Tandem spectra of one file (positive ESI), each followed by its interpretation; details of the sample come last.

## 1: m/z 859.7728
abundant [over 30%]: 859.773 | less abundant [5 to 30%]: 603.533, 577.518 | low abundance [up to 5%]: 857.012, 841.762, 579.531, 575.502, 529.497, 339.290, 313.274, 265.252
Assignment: C55H103O6+; most likely C55H102O6 as [M+H]+. No structure assigned. Likely class: Glycerolipids. RT = 10.6 min.
Annotated peaks: 859.773 precursor | 841.762 C55H101O5+ (H2O lost) | 603.533 C39H71O4+ | 579.531 C37H71O4+ | 577.518 C37H69O4+ | 575.502 C37H67O4+ | 529.497 C36H65O2+ | 313.274 C19H37O3+ | 265.252 C18H33O+

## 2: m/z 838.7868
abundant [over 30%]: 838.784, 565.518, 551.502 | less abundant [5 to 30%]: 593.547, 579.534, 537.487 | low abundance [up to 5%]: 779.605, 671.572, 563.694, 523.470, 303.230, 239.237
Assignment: [M+NH4]+ of TG 49:0, C52H100O6 (rule-based lipid annotation). Only the total of carbons and double bonds is known. RT = 10.7 min.
Annotated peaks: 838.784 precursor | 593.547 C38H73O4+ | 579.534 C37H71O4+ | 565.518 C36H69O4+ | 551.502 C35H67O4+ | 537.487 C34H65O4+

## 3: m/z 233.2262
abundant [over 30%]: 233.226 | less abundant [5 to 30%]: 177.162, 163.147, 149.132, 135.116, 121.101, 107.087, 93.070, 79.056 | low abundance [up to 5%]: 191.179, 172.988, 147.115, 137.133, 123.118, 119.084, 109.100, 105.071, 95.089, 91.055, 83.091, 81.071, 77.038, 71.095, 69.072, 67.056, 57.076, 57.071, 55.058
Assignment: Ion formula C17H29+; adduct and structure open. RT = 10.7 min.
Annotated peaks: 233.226 precursor | 191.179 C14H23+ (C3H6 lost) | 163.147 C12H19+ (C5H10 lost) | 149.132 C11H17+ (C6H12 lost) | 137.133 C10H17+ (C7H12 lost) | 135.116 C10H15+ (C7H14 lost) | 121.101 C9H13+ | 107.087 C8H11+ | 105.071 C8H9+ | 93.070 C7H9+ | 81.071 C6H9+ | 77.038 C6H5+

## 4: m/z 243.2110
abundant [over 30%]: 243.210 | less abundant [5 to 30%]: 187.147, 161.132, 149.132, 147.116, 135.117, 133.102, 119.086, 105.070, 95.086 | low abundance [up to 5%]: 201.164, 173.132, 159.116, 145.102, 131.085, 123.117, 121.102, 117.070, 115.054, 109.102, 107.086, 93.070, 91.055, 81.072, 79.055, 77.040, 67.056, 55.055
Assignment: Ion formula C18H27+; adduct and structure open. RT = 10.7 min.
Annotated peaks: 243.210 precursor | 201.164 C15H21+ (C3H6 lost) | 187.147 C14H19+ (C4H8 lost) | 173.132 C13H17+ (C5H10 lost) | 161.132 C12H17+ (C6H10 lost) | 159.116 C12H15+ (C6H12 lost) | 149.132 C11H17+ (C7H10 lost) | 147.116 C11H15+ (C7H12 lost) | 145.102 C11H13+ (C7H14 lost) | 135.117 C10H15+ | 133.102 C10H13+ | 131.085 C10H11+ | 123.117 C9H15+ | 121.102 C9H13+ | 119.086 C9H11+ | 117.070 C9H9+ | 115.054 C9H7+ | 107.086 C8H11+ | 105.070 C8H9+ | 95.086 C7H11+ | 93.070 C7H9+ | 79.055 C6H7+

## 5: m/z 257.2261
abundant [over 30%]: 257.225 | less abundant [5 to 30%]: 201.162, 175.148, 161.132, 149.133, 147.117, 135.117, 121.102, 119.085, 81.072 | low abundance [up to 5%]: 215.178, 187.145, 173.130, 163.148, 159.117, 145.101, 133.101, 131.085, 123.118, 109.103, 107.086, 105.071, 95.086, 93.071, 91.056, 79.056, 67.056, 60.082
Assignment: Ion formula C19H29+; adduct and structure open. Likely class: Steroids and steroid derivatives. RT = 10.7 min.
Candidates, with the chance of each: 0.17 Androstane-3,17-diol, CC12CCC3C(CCC4CC(O)CCC43C)C1CCC2O as [M+H-2H2O]+ | 0.09 CC12CCCC1C1CC=C3CC(O)CCC3(C)C1CC2 as [M+H-H2O]+ | 0.09 CC12CCCC=C1CCC1C2CCC2(C)C(O)CCC12 as [M+H-H2O]+ | 0.65 none of these
Annotated peaks: 257.225 precursor | 215.178 C16H23+ (C3H6 lost) | 175.148 C13H19+ (C6H10 lost) | 163.148 C12H19+ (C7H10 lost) | 161.132 C12H17+ (C7H12 lost) | 159.117 C12H15+ (C7H14 lost) | 149.133 C11H17+ | 147.117 C11H15+ | 145.101 C11H13+ | 135.117 C10H15+ | 133.101 C10H13+ | 131.085 C10H11+ | 121.102 C9H13+ | 119.085 C9H11+ | 107.086 C8H11+ | 105.071 C8H9+ | 95.086 C7H11+ | 93.071 C7H9+

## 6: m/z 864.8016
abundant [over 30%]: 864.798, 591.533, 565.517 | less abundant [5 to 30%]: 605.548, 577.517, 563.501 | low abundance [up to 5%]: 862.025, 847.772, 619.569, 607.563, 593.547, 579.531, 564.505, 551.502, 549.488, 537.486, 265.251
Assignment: triacylglycerol; TG 51:1; C54H102O6; [M+NH4]+. RT = 10.7 min.
Annotated peaks: 864.798 precursor | 605.548 C39H73O4+ | 591.533 C38H71O4+ | 579.531 C37H71O4+ | 577.517 C37H69O4+ | 565.517 C36H69O4+ | 563.501 C36H67O4+ | 551.502 C35H67O4+

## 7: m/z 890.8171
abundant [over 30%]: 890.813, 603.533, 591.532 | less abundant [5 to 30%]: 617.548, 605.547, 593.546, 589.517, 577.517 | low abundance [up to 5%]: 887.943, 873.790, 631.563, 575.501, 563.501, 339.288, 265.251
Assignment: Level 3: TG 53:2 | C56H104O6 | [M+NH4]+. RT = 10.7 min.
Annotated peaks: 890.813 precursor | 873.790 C56H105O6+ (NH3 lost) | 617.548 C40H73O4+ | 605.547 C39H73O4+ | 603.533 C39H71O4+ | 593.546 C38H73O4+ | 591.532 C38H71O4+ | 589.517 C38H69O4+ | 577.517 C37H69O4+

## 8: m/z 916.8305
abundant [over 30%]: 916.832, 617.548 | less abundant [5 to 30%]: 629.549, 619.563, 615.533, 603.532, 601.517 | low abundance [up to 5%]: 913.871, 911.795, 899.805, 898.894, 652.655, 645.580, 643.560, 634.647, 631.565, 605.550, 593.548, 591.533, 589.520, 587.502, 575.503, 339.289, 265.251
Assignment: Level 3: TG 55:3 | C58H106O6 | [M+NH4]+. Sum composition; the individual chains are not resolved. RT = 10.8 min.
Annotated peaks: 916.832 precursor | 899.805 C58H107O6+ (NH3 lost) | 634.647 C42H84NO2+ | 629.549 C41H73O4+ | 619.563 C40H75O4+ | 617.548 C40H73O4+ | 615.533 C40H71O4+ | 603.532 C39H71O4+ | 601.517 C39H69O4+ | 591.533 C38H71O4+ | 589.520 C38H69O4+

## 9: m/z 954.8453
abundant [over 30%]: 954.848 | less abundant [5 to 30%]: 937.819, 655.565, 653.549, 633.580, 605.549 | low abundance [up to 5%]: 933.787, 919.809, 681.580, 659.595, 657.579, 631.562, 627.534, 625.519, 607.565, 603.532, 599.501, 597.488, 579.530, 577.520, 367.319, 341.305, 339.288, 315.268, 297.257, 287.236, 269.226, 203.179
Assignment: triacylglycerol; TG 58:5; C61H108O6; [M+NH4]+. RT = 10.8 min.
Annotated peaks: 954.848 precursor | 937.819 C61H109O6+ (NH3 lost) | 919.809 C61H107O5+ (H2O + NH3 lost) | 681.580 C45H77O4+ | 659.595 C43H79O4+ | 657.579 C43H77O4+ | 655.565 C43H75O4+ | 653.549 C43H73O4+ | 633.580 C41H77O4+ | 631.562 C41H75O4+ | 627.534 C41H71O4+ | 625.519 C41H69O4+ | 607.565 C39H75O4+ | 605.549 C39H73O4+ | 603.532 C39H71O4+ | 599.501 C39H67O4+ | 597.488 C39H65O4+ | 577.520 C37H69O4+ | 341.305 C21H41O3+ | 339.288 C21H39O3+ | 315.268 C22H35O+ | 297.257 C22H33+ | 287.236 C20H31O+ | 269.226 C20H29+ | 203.179 C15H23+

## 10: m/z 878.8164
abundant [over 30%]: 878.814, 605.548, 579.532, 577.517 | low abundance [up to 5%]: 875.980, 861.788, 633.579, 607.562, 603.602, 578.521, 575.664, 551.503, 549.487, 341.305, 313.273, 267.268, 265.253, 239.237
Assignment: Lipid: TG 52:1 (C55H104O6, [M+NH4]+). RT = 10.8 min.
Annotated peaks: 878.814 precursor | 861.788 C55H105O6+ (NH3 lost) | 605.548 C39H73O4+ | 579.532 C37H71O4+ | 577.517 C37H69O4+ | 551.503 C35H67O4+

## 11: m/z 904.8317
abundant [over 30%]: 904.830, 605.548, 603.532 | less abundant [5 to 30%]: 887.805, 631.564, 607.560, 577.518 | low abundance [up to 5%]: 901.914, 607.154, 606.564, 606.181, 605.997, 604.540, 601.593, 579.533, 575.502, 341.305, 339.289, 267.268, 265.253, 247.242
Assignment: triacylglycerol; TG 54:2; C57H106O6; [M+NH4]+. RT = 10.8 min.
Annotated peaks: 904.830 precursor | 887.805 C57H107O6+ (NH3 lost) | 631.564 C41H75O4+ | 605.548 C39H73O4+ | 603.532 C39H71O4+ | 577.518 C37H69O4+ | 265.253 C18H33O+

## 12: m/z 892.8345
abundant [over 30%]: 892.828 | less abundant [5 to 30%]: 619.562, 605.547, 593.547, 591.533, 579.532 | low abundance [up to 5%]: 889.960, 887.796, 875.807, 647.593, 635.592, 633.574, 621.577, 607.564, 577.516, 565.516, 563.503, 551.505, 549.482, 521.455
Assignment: [M+NH4]+ of TG 53:1, C56H106O6 (rule-based lipid annotation). RT = 10.9 min.
Annotated peaks: 892.828 precursor | 647.593 C42H79O4+ | 621.577 C40H77O4+ | 619.562 C40H75O4+ | 607.564 C39H75O4+ | 605.547 C39H73O4+ | 593.547 C38H73O4+ | 591.533 C38H71O4+ | 579.532 C37H71O4+ | 577.516 C37H69O4+ | 565.516 C36H69O4+ | 563.503 C36H67O4+

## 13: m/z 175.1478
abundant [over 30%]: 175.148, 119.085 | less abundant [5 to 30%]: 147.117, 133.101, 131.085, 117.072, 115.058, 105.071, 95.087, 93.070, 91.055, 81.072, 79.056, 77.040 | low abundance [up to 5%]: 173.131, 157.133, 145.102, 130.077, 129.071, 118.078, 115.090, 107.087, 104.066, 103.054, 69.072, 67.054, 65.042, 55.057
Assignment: Ion formula C13H19+; adduct and structure open. RT = 11.0 min.
Annotated peaks: 175.148 precursor | 147.117 C11H15+ (C2H4 lost) | 133.101 C10H13+ (C3H6 lost) | 131.085 C10H11+ (C3H8 lost) | 119.085 C9H11+ (C4H8 lost) | 105.071 C8H9+ (C5H10 lost) | 103.054 C8H7+ (C5H12 lost) | 95.087 C7H11+ (C6H8 lost) | 93.070 C7H9+ (C6H10 lost) | 91.055 C7H7+ (C6H12 lost) | 67.054 C5H7+

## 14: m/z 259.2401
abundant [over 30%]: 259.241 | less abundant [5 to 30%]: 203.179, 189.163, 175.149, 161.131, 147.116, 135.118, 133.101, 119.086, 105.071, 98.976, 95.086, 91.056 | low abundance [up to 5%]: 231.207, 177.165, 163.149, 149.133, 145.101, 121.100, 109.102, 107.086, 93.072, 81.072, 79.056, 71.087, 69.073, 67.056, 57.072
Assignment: Ion formula C19H31+; adduct and structure open. RT = 11.0 min.
Annotated peaks: 259.241 precursor | 203.179 C15H23+ (C4H8 lost) | 189.163 C14H21+ (C5H10 lost) | 177.165 C13H21+ (C6H10 lost) | 175.149 C13H19+ (C6H12 lost) | 149.133 C11H17+ | 147.116 C11H15+ | 145.101 C11H13+ | 133.101 C10H13+ | 121.100 C9H13+ | 119.086 C9H11+ | 109.102 C8H13+ | 107.086 C8H11+ | 105.071 C8H9+ | 95.086 C7H11+ | 71.087 C5H11+

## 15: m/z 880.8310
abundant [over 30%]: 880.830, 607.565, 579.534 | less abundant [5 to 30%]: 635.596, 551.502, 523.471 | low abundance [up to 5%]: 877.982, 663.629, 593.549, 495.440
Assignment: [M+NH4]+ of TG 52:0, C55H106O6 (rule-based lipid annotation). RT = 11.0 min.
Annotated peaks: 880.830 precursor | 635.596 C41H79O4+ | 607.565 C39H75O4+ | 579.534 C37H71O4+ | 551.502 C35H67O4+ | 523.471 C33H63O4+

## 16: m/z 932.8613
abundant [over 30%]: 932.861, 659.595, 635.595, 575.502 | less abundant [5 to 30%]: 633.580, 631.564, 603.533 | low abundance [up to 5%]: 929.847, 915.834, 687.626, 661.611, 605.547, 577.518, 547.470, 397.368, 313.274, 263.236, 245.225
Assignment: [M+NH4]+ of TG 56:2, C59H110O6 (rule-based lipid annotation). RT = 11.1 min.
Annotated peaks: 932.861 precursor | 915.834 C59H111O6+ (NH3 lost) | 687.626 C45H83O4+ | 661.611 C43H81O4+ | 659.595 C43H79O4+ | 635.595 C41H79O4+ | 633.580 C41H77O4+ | 631.564 C41H75O4+ | 605.547 C39H73O4+ | 603.533 C39H71O4+ | 577.518 C37H69O4+ | 575.502 C37H67O4+ | 547.470 C35H63O4+ | 263.236 C18H31O+

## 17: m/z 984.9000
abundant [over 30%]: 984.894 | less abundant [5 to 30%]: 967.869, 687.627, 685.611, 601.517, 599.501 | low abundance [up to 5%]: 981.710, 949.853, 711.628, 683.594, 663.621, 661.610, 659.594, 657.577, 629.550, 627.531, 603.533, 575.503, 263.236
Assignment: Lipid: TG 60:4 (C63H114O6, [M+NH4]+). RT = 11.1 min.
Annotated peaks: 984.894 precursor | 967.869 C63H115O6+ (NH3 lost) | 711.628 C47H83O4+ | 687.627 C45H83O4+ | 685.611 C45H81O4+ | 683.594 C45H79O4+ | 657.577 C43H77O4+ | 629.550 C41H73O4+ | 627.531 C41H71O4+ | 603.533 C39H71O4+ | 601.517 C39H69O4+ | 599.501 C39H67O4+

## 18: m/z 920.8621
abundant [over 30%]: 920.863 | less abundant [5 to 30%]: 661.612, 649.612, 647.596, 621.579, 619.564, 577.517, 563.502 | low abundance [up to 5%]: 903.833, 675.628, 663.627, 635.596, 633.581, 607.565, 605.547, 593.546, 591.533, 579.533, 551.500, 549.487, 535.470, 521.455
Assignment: triacylglycerol; TG 55:1; C58H110O6; [M+NH4]+. RT = 11.2 min.
Annotated peaks: 920.863 precursor | 675.628 C44H83O4+ | 663.627 C43H83O4+ | 661.612 C43H81O4+ | 649.612 C42H81O4+ | 647.596 C42H79O4+ | 635.596 C41H79O4+ | 633.581 C41H77O4+ | 621.579 C40H77O4+ | 619.564 C40H75O4+ | 607.565 C39H75O4+ | 605.547 C39H73O4+ | 591.533 C38H71O4+ | 577.517 C37H69O4+ | 563.502 C36H67O4+ | 549.487 C35H65O4+ | 535.470 C34H63O4+ | 521.455 C33H61O4+

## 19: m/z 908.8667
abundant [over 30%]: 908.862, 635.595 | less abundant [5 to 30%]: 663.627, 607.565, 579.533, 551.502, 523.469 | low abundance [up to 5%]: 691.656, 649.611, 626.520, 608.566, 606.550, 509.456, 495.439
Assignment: triacylglycerol; TG 54:0; C57H110O6; [M+NH4]+. RT = 11.3 min.
Annotated peaks: 908.862 precursor | 663.627 C43H83O4+ | 635.595 C41H79O4+ | 607.565 C39H75O4+ | 579.533 C37H71O4+ | 551.502 C35H67O4+ | 523.469 C33H63O4+

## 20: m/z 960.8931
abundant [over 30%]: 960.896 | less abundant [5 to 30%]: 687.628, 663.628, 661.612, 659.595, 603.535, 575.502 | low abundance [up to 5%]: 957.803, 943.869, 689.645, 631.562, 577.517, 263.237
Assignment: [M+NH4]+ of TG 58:2, C61H114O6 (rule-based lipid annotation). Sum composition; the individual chains are not resolved. RT = 11.3 min.
Annotated peaks: 960.896 precursor | 943.869 C61H115O6+ (NH3 lost) | 689.645 C45H85O4+ | 687.628 C45H83O4+ | 663.628 C43H83O4+ | 661.612 C43H81O4+ | 659.595 C43H79O4+ | 603.535 C39H71O4+ | 575.502 C37H67O4+

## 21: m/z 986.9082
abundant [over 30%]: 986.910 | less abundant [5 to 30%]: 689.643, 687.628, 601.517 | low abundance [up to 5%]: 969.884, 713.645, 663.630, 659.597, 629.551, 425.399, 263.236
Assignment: Level 3: TG 60:3 | C63H116O6 | [M+NH4]+. RT = 11.4 min.
Annotated peaks: 986.910 precursor | 969.884 C63H117O6+ (NH3 lost) | 689.643 C45H85O4+ | 687.628 C45H83O4+ | 601.517 C39H69O4+

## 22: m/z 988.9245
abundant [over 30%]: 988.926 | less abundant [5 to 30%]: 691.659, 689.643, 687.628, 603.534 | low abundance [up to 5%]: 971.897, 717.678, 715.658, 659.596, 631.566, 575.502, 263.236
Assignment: [M+NH4]+ of TG 60:2, C63H118O6 (rule-based lipid annotation). RT = 11.6 min.
Annotated peaks: 988.926 precursor | 715.658 C47H87O4+ | 691.659 C45H87O4+ | 689.643 C45H85O4+ | 687.628 C45H83O4+ | 659.596 C43H79O4+ | 631.566 C41H75O4+ | 603.534 C39H71O4+ | 575.502 C37H67O4+

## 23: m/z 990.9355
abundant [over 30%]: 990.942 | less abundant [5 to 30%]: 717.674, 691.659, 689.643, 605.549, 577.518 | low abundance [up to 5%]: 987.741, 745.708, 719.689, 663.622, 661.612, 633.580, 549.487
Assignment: [M+NH4]+ of TG 60:1, C63H120O6 (rule-based lipid annotation). Only the total of carbons and double bonds is known. RT = 11.9 min.
Annotated peaks: 990.942 precursor | 719.689 C47H91O4+ | 717.674 C47H89O4+ | 691.659 C45H87O4+ | 689.643 C45H85O4+ | 661.612 C43H81O4+ | 633.580 C41H77O4+ | 605.549 C39H73O4+ | 577.518 C37H69O4+ | 549.487 C35H65O4+

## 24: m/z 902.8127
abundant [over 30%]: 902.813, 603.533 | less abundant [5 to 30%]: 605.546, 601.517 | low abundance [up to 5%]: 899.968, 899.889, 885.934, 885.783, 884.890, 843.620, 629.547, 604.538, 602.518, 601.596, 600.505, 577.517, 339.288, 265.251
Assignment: triacylglycerol; TG 54:3; C57H104O6; [M+NH4]+. RT = 12.0 min.
Annotated peaks: 902.813 precursor | 885.783 C57H105O6+ (NH3 lost) | 605.546 C39H73O4+ | 603.533 C39H71O4+ | 601.517 C39H69O4+

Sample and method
Species: Homo sapiens
Preparation in this study: Serum lipid extraction.
Run details: clinical group: benign multiple sclerosis; method: LC-QTOF positive mode; material: serum
Project: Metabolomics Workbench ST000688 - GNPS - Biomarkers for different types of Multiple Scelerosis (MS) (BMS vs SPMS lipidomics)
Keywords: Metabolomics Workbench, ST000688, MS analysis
